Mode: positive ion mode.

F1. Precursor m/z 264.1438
(200.128,100)[C10H18NO3+]  (246.133,65)[C11H20NO5+]  (122.071,53)  (228.123,42)[C11H18NO4+]  (86.096,26)[C5H12N+]  (218.139,23)[C10H20NO4+]  (131.058,19)  (182.117,18)[C10H16NO2+]  (133.032,15)  (144.048,15)  (88.039,15)[C3H6NO2+]  (246.079,12)  (144.102,9)[C7H14NO2+]  (81.034,9)[C5H5O+]  (98.096,8)[C6H12N+]  (200.075,8)  (132.102,7)[C6H14NO2+]  (218.084,7).
C11H22NO6+; most likely C11H21NO6 as [M+H]+. No structure assigned. Estimated probability 0.97. It comes off at 22 s.
Candidates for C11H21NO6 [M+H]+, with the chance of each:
  0.19 CC(C)CC(NCC(=O)C(O)C(O)CO)C(=O)O
  0.06 CC(C)CC(NCC1(O)OCC(O)C1O)C(=O)O (in silico)
  0.75 not listed

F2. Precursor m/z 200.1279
(200.128,100)[C10H18NO3+ (precursor)]  (98.096,40)[C6H12N+]  (72.081,10)[C4H10N+]  (128.107,10)[C7H14NO+]  (85.028,9)[C4H5O2+]  (86.096,8)[C5H12N+]  (84.081,7)[C5H10N+]  (69.070,7)[C5H9+]  (70.065,5)[C4H8N+]  (182.117,5)[C10H16NO2+]  (154.086,4)[C8H12NO2+]  (144.065,4)[C6H10NO3+]  (126.055,4)[C6H8NO2+]  (140.107,3)[C8H14NO+]  (100.112,3)[C6H14N+]  (84.044,3)[C4H6NO+]  (97.028,3)[C5H5O2+]  (56.050,2)[C3H6N+].
The ion is C10H18NO3+. Estimated probability 1.00. It comes off at 22 s.

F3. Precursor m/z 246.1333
(200.128,100)[C10H18NO3+]  (228.123,36)[C11H18NO4+]  (246.133,32)[C11H20NO5+ (precursor)]  (86.096,28)[C5H12N+]  (131.058,25)  (182.117,22)[C10H16NO2+]  (218.139,12)[C10H20NO4+]  (87.031,12)  (98.096,7)[C6H12N+]  (201.131,5)  (114.055,5)[C5H8NO2+]  (88.039,5)[C3H6NO2+]  (164.107,4)[C10H14NO+]  (190.071,4)[C7H12NO5+]  (210.112,4)  (85.028,4)  (132.102,3)  (108.044,3).
The ion is C11H20NO5+. Class: Carboxylic acids and derivatives. Estimated probability 1.00. It comes off at 23 s.

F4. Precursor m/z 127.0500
(127.050,100)[C5H7N2O2+ (precursor)]  (110.024,30)[C5H4NO2+]  (84.044,10)[C4H6NO+]  (109.040,9)[C5H5N2O+]  (82.065,3)  (82.029,2)[C4H4NO+]  (56.050,2)[C3H6N+]  (54.034,1)[C3H4N+]  (111.027,1)  (81.033,1)  (55.055,1)  (105.003,1)  (100.024,1).
Level 2: Thymine | C5H6N2O2 | [M+H]+ | c1(O)nc(O)ncc1C. Compound class: Organoheterocyclic compounds / Diazines. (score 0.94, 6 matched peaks). It comes off at 23 s.

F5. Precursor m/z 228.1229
(182.117,100)[C10H16NO2+]  (228.122,82)[C11H18NO4+ (precursor)]  (114.055,23)[C5H8NO2+]  (86.096,21)[C5H12N+]  (108.044,21)[C6H6NO+]  (99.044,16)[C5H7O2+]  (116.070,15)[C5H10NO2+]  (154.050,15)[C7H8NO3+]  (126.055,13)[C6H8NO2+]  (164.107,13)[C10H14NO+]  (70.065,12)[C4H8N+]  (84.045,11)[C4H6NO+]  (84.081,11)[C5H10N+]  (210.112,9)[C11H16NO3+]  (69.070,9)[C5H9+]  (81.033,8)[C5H5O+]  (136.039,8)  (184.060,7)[C8H10NO4+].
The ion is C11H18NO4+. Class: Carboxylic acids and derivatives. Estimated probability 1.00. It comes off at 24 s.

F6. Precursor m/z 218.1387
(200.128,100)[C10H18NO3+]  (98.096,21)[C6H12N+]  (86.096,14)[C5H12N+]  (74.060,11)[C3H8NO+]  (84.081,9)[C5H10N+]  (116.071,8)[C5H10NO2+]  (174.102,6)  (218.138,6)[C10H20NO4+ (precursor)]  (172.097,5)[C8H14NO3+]  (201.131,5)  (72.081,4)[C4H10N+]  (70.065,4)[C4H8N+]  (85.028,4)[C4H5O2+]  (128.107,3)  (144.065,3)  (69.070,3)  (130.086,3)  (84.044,3).
The ion is C10H20NO4+. Estimated probability 1.00. It comes off at 24 s.

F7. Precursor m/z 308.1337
(272.112,100)[C12H18NO6+]  (244.118,67)[C11H18NO5+]  (290.124,64)[C12H20NO7+]  (84.081,53)[C5H10N+]  (164.082,46)  (308.132,41)[C12H22NO8+ (precursor)]  (262.128,40)[C11H20NO6+]  (86.096,34)[C5H12N+]  (164.107,29)[C10H14NO+]  (210.112,27)[C11H16NO3+]  (102.091,24)[C5H12NO+]  (144.048,23)  (122.071,22)  (226.107,19)[C11H16NO4+]  (81.034,17)[C5H5O+]  (128.107,17)[C7H14NO+]  (130.086,17)[C6H12NO2+]  (70.065,15)[C4H8N+].
C12H22NO8+; most likely C12H21NO8 as [M+H]+. No structure assigned. Estimated probability 0.91. It comes off at 24 s.

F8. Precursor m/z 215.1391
(116.071,100)[C5H10NO2+]  (70.065,73)[C4H8N+]  (72.081,50)[C4H10N+]  (198.112,36)[C10H16NO3+]  (215.139,35)[C10H19N2O3+ (precursor)]  (84.081,13)[C5H10N+]  (86.097,11)[C5H12N+]  (126.092,10)[C7H12NO+]  (118.086,8)[C5H12NO2+]  (168.101,6)[C9H14NO2+]  (100.076,6)[C5H10NO+]  (55.055,4)[C4H7+]  (112.112,4)  (101.060,4)  (198.077,3)  (156.102,2).
C10H19N2O3+; most likely C10H18N2O3 as [M+H]+. No structure assigned. Class: Carboxylic acids and derivatives. Estimated probability 0.97. It comes off at 25 s.
Candidates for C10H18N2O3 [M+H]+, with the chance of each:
  0.19 1-(5-aminopentanoyl)pyrrolidine-2-carboxylic acid, NCCCCC(=O)N1CCCC1C(=O)O (in silico)
  0.81 not listed

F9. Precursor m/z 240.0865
(140.034,100)[C6H6NO3+]  (84.081,40)[C5H10N+]  (240.087,27)[C11H14NO5+ (precursor)]  (101.060,19)[C5H9O2+]  (72.081,16)[C4H10N+]  (55.055,12)[C4H7+]  (136.075,8)[C8H10NO+]  (194.081,8)[C10H12NO3+]  (181.061,7)  (139.086,7)  (112.039,7)[C5H6NO2+]  (83.049,6)[C5H7O+]  (222.076,6)[C11H12NO4+]  (224.091,5)  (110.060,5)[C6H8NO+]  (179.154,5)  (165.055,5)[C9H9O3+]  (70.066,4)[C4H8N+].
C11H14NO5+; most likely C11H13NO5 as [M+H]+. No structure assigned. Estimated probability 0.84. It comes off at 25 s.

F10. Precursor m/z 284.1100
(128.070,100)[C6H10NO2+]  (72.081,14)[C4H10N+]  (82.065,14)[C5H8N+]  (70.065,13)[C4H8N+]  (284.111,12)[C11H19NNaO6+ (precursor)]  (84.081,8)[C5H10N+]  (74.060,5)[C3H8NO+]  (137.046,4)  (110.071,4)  (267.135,4)  (116.070,4)  (238.106,3)  (129.075,3).
The ion is C11H19NNaO6+. Another ion of the same compound would help confirm this. Estimated probability 0.94. It comes off at 26 s.

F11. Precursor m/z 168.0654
(168.065,100)[C8H10NO3+ (precursor)]  (138.055,83)[C7H8NO2+]  (81.045,65)  (96.044,64)[C5H6NO+]  (122.071,59)  (126.055,31)[C6H8NO2+]  (122.060,30)[C7H8NO+]  (140.071,28)[C7H10NO2+]  (150.055,28)[C8H8NO2+]  (144.998,20)  (122.023,17)[C6H4NO2+]  (130.982,16)  (94.065,15)[C6H8N+]  (70.065,14)[C4H8N+]  (97.028,9)[C5H5O2+]  (124.076,9)[C7H10NO+]  (144.958,9)  (84.081,8)[C5H10N+].
The ion is C8H10NO3+. Estimated probability 0.98. It comes off at 27 s.

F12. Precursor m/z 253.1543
(236.128,100)[C13H18NO3+]  (253.154,63)[C13H21N2O3+ (precursor)]  (72.081,62)[C4H10N+]  (137.046,58)  (136.062,36)  (165.054,34)[C9H9O3+]  (123.044,26)[C7H7O2+]  (149.060,11)[C9H9O2+]  (110.071,11)  (161.071,10)  (207.076,10)  (208.059,9)  (237.131,9)  (84.081,9)[C5H10N+]  (153.054,9)[C8H9O3+]  (60.081,9)[C3H10N+]  (172.039,8)  (195.065,7).
C13H21N2O3+; most likely C13H20N2O3 as [M+H]+. No structure assigned. Estimated probability 0.94. It comes off at 27 s.
Candidates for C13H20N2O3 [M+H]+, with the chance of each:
  0.49 N-(4-aminobutyl)-3-(3,4-dihydroxyphenyl)propanimidic acid, NCCCCNC(=O)CCc1ccc(O)c(O)c1
  0.05 NCCCCNC(Cc1ccc(O)cc1)C(=O)O
  0.46 not listed

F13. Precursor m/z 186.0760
(138.055,100)[C7H8NO2+]  (144.065,67)[C6H10NO3+]  (86.096,66)[C5H12N+]  (186.076,52)[C8H12NO4+ (precursor)]  (126.055,50)[C6H8NO2+]  (140.070,46)[C7H10NO2+]  (98.060,33)[C5H8NO+]  (84.081,33)[C5H10N+]  (168.066,25)[C8H10NO3+]  (70.065,21)[C4H8N+]  (96.044,18)[C5H6NO+]  (112.076,15)[C6H10NO+]  (84.044,13)[C4H6NO+]  (140.107,13)  (72.081,13)[C4H10N+]  (97.028,7)[C5H5O2+]  (109.029,7)[C6H5O2+]  (116.071,7)[C5H10NO2+].
The ion is C8H12NO4+. Estimated probability 1.00. It comes off at 28 s.

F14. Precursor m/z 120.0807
(120.081,100)[C8H10N+ (precursor)]  (103.054,33)[C8H7+]  (93.070,10)[C7H9+]  (91.054,3)[C7H7+]  (104.057,1)  (118.065,1).
The ion is C8H10N+. Estimated probability 1.00. It comes off at 29 s.

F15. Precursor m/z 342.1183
(70.065,100)[C4H8N+]  (306.094,49)  (84.081,42)[C5H10N+]  (342.118,37)[C15H20NO8+ (precursor)]  (278.103,31)[C14H16NO5+]  (120.080,27)[C8H10N+]  (324.107,27)[C15H18NO7+]  (129.102,27)  (244.097,25)[C14H14NO3+]  (198.091,16)[C13H12NO+]  (130.065,15)[C9H8N+]  (116.071,14)[C5H10NO2+]  (91.054,11)[C7H7+]  (227.102,11)  (110.071,10)  (211.144,10)  (296.114,8)  (144.080,8)[C10H10N+].
C15H20NO8+; most likely C15H19NO8 as [M+H]+. No structure assigned. Estimated probability 0.94. It comes off at 29 s.
Candidates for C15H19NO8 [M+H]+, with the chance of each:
  0.15 O=C(O)C(Cc1ccccc1)NC(=O)C1OC(O)C(O)C(O)C1O (in silico)
  0.03 O=CC(O)C(O)C(O)C(O)C(=O)NC(Cc1ccccc1)C(=O)O (in silico)
  0.82 not listed

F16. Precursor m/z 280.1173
(234.112,100)[C13H16NO3+]  (120.081,51)[C8H10N+]  (262.106,50)[C14H16NO4+]  (280.117,44)[C14H18NO5+ (precursor)]  (131.058,32)  (132.081,27)[C9H10N+]  (91.054,17)[C7H7+]  (156.081,17)[C11H10N+]  (144.081,16)[C10H10N+]  (87.032,15)  (216.102,15)[C13H14NO2+]  (130.065,15)[C9H8N+]  (198.091,13)[C13H12NO+]  (166.086,8)[C9H12NO2+]  (84.081,8)[C5H10N+]  (70.065,7)[C4H8N+]  (262.129,6)  (131.049,6)[C9H7O+].
The ion is C14H18NO5+. Class: Carboxylic acids and derivatives. Estimated probability 0.99. It comes off at 30 s.

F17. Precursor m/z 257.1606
(198.112,100)[C10H16NO3+]  (257.161,87)[C11H21N4O3+ (precursor)]  (197.128,39)[C10H17N2O2+]  (116.070,14)[C5H10NO2+]  (100.076,10)[C5H10NO+]  (70.065,10)[C4H8N+]  (160.108,9)[C6H14N3O2+]  (142.097,5)[C6H12N3O+]  (140.068,5)  (84.081,4)[C5H10N+]  (199.115,4).
C11H21N4O3+; most likely C11H20N4O3 as [M+H]+. No structure assigned. Class: Carboxylic acids and derivatives. Estimated probability 0.98. It comes off at 32 s.
Candidates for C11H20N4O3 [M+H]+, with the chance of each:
  0.20 N=C(N)NCCCCC(=O)N1CCCC1C(=O)O (in silico)
  0.80 not listed

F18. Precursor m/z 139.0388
(111.044,100)[C6H7O2+]  (83.049,40)[C5H7O+]  (67.055,24)[C5H7+]  (139.039,15)[C7H7O3+ (precursor)]  (55.055,11)[C4H7+]  (116.965,9)  (74.097,7)  (65.039,5)[C5H5+]  (93.033,4)[C6H5O+]  (112.047,4)  (96.044,3)  (98.984,2)  (80.945,2).
The ion is C7H7O3+. Estimated probability 1.00. It comes off at 32 s.

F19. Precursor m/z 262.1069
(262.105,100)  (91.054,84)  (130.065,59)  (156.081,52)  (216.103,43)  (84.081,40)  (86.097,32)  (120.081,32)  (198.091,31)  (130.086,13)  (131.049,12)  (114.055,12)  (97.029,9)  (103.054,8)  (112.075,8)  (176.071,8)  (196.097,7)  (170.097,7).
No confident match or formula. It comes off at 32 s.

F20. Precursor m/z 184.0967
(184.097,100)[C9H14NO3+ (precursor)]  (124.076,76)[C7H10NO+]  (86.097,24)[C5H12N+]  (142.086,13)[C7H12NO2+]  (166.086,11)[C9H12NO2+]  (95.049,11)[C6H7O+]  (166.050,8)  (67.055,7)[C5H7+]  (70.065,4)[C4H8N+]  (113.060,4)[C6H9O2+]  (69.070,3)[C5H9+]  (72.081,3)  (138.091,3)  (82.065,2)  (96.080,2)  (85.065,2)  (84.081,2)  (114.055,2).
The ion is C9H14NO3+. Estimated probability 1.00. It comes off at 33 s.

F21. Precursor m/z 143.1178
(86.096,100)[C5H12N+]  (84.960,26)  (69.070,18)[C5H9+]  (75.055,16)[C2H7N2O+]  (120.023,15)  (126.037,11)  (103.054,10)  (113.029,9)  (98.060,7)[C5H8NO+]  (83.930,6)  (84.044,4)  (98.096,3)  (143.118,3)[C7H15N2O+ (precursor)]  (70.065,3)  (72.081,2)  (119.950,2)  (97.007,2)  (112.021,2).
C7H15N2O+; most likely C7H14N2O as [M+H]+. No structure assigned. Class: Carboxylic acids and derivatives. Estimated probability 0.90. It comes off at 33 s.

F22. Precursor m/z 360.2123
(86.096,100)[C5H12N+]  (185.164,53)[C10H21N2O+]  (72.081,41)[C4H10N+]  (213.160,23)[C11H21N2O2+]  (84.081,20)[C5H10N+]  (129.102,10)[C6H13N2O+]  (148.060,10)[C5H10NO4+]  (118.087,6)[C5H12NO2+]  (130.050,6)[C5H8NO3+]  (206.226,6)  (197.827,5).
C16H30N3O6+; most likely C16H29N3O6 as [M+H]+. No structure assigned. Class: Polypeptides. Estimated probability 0.96. It comes off at 35 s.
Candidates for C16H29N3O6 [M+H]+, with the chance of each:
  0.48 Ile-Val-Glu, CCC(C)C(N)C(=O)NC(C(=O)NC(CCC(=O)O)C(=O)O)C(C)C
  0.06 Leu-Val-Glu, CC(C)CC(N)C(=O)NC(C(=O)NC(CCC(=O)O)C(=O)O)C(C)C
  0.04 Val-Ile-Glu, CCC(C)C(NC(=O)C(N)C(C)C)C(=O)NC(CCC(=O)O)C(=O)O
  0.42 not listed

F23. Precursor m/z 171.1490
(171.149,100)[C9H19N2O+ (precursor)]  (89.071,90)[C3H9N2O+]  (72.045,81)[C3H6NO+]  (86.096,66)[C5H12N+]  (148.977,44)  (130.967,23)  (83.086,13)[C6H11+]  (143.118,12)[C7H15N2O+]  (126.055,8)  (55.055,7)[C4H7+]  (72.081,7)[C4H10N+]  (148.967,6)  (70.066,6)[C4H8N+]  (107.950,6)  (68.952,6)  (52.023,4).
C9H19N2O+; most likely C9H18N2O as [M+H]+. No structure assigned. Estimated probability 0.96. It comes off at 36 s.

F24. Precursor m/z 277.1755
(118.086,100)[C5H12NO2+]  (100.076,71)[C5H10NO+]  (277.175,23)[C12H25N2O5+ (precursor)]  (231.113,16)  (82.065,5)[C5H8N+]  (259.163,5)  (185.108,4)  (88.076,3)  (84.081,3)  (127.963,3)  (136.076,3)  (82.932,2).
C12H25N2O5+; most likely C12H24N2O5 as [M+H]+. No structure assigned. Class: Carboxylic acids and derivatives. Estimated probability 0.99. It comes off at 43 s.

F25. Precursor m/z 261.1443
(86.096,100)[C5H12N+]  (132.102,44)[C6H14NO2+]  (84.044,32)[C4H6NO+]  (198.112,14)[C10H16NO3+]  (244.117,14)[C11H18NO5+]  (130.050,6)[C5H8NO3+]  (170.117,4)[C9H16NO2+]  (232.886,4)  (188.195,4)  (182.004,3)  (50.951,2).
[M+H]+ of gamma-Glutamylleucine (C11H20N2O5); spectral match. CC(C)CC(NC(=O)CCC(N)C(=O)O)C(=O)O A positional isomer or stereoisomer could give the same spectrum. Compound class: Carboxylic acids and derivatives. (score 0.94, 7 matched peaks). It comes off at 51 s.

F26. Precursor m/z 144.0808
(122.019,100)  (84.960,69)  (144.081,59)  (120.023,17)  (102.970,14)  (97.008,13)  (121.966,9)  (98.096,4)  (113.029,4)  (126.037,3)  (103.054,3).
No confident match or formula. It comes off at 52 s.

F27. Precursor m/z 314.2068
(314.206,100)[C15H28N3O4+ (precursor)]  (110.071,64)[C5H8N3+]  (268.202,31)[C14H26N3O2+]  (156.077,12)[C6H10N3O2+]  (115.033,8)  (164.070,8)[C9H10NO2+]  (160.114,8)  (140.064,7)  (127.076,7)[C7H11O2+]  (59.079,6).
The ion is C15H28N3O4+. Estimated probability 0.98. It comes off at 59 s.
Candidates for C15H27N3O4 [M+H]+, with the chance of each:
  0.15 CCCCCC(O)C(CCO)n1cnc(CC(N)C(=O)O)c1 (in silico)
  0.85 not listed

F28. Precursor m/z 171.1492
(89.071,100)[C3H9N2O+]  (171.149,99)[C9H19N2O+ (precursor)]  (72.045,66)[C3H6NO+]  (148.977,51)  (154.122,22)[C9H16NO+]  (83.086,11)[C6H11+]  (56.050,10)[C3H6N+]  (130.967,10)  (107.950,9)  (148.019,8)  (116.071,7)  (125.961,7)  (162.842,6)  (162.169,6)  (100.120,6)  (55.055,5)[C4H7+]  (70.066,5)[C4H8N+]  (116.972,5).
C9H19N2O+; most likely C9H18N2O as [M+H]+. No structure assigned. Estimated probability 0.94. It comes off at 66 s.
Candidates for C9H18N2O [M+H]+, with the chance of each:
  0.44 3-Cyclohexyl-1,1-dimethylurea, CN(C)C(=O)NC1CCCCC1
  0.56 not listed

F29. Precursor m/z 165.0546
(137.060,100)[C8H9O2+]  (165.054,67)[C9H9O3+ (precursor)]  (142.967,32)  (123.044,30)[C7H7O2+]  (120.081,6)  (138.063,4)  (112.101,3)  (75.882,3)  (93.976,3)  (81.070,3)  (52.058,3).
The ion is C9H9O3+. Estimated probability 0.97. It comes off at 70 s.

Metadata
Source: Mus musculus
Mass spectrometer: Q Exactive
Preparation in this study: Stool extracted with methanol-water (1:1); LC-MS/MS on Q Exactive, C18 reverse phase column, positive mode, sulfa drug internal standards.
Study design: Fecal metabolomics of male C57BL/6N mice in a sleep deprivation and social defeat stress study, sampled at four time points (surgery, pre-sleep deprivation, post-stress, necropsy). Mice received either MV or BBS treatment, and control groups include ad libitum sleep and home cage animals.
Sample: strain: C57BL/6N; treatment: MV; material: stool; time: pre sleep deprivation; latitude and longitude as deposited: 42.06 N, 87.67 W; extract: methanol-water (1:1); sleep: ad libitum; method: C18 reverse phase, positive mode, Q Exactive
Dataset: ONR Primary - Stool
Tags: sleep, GNPS, ONR, Stool, Metabolomics
Accession: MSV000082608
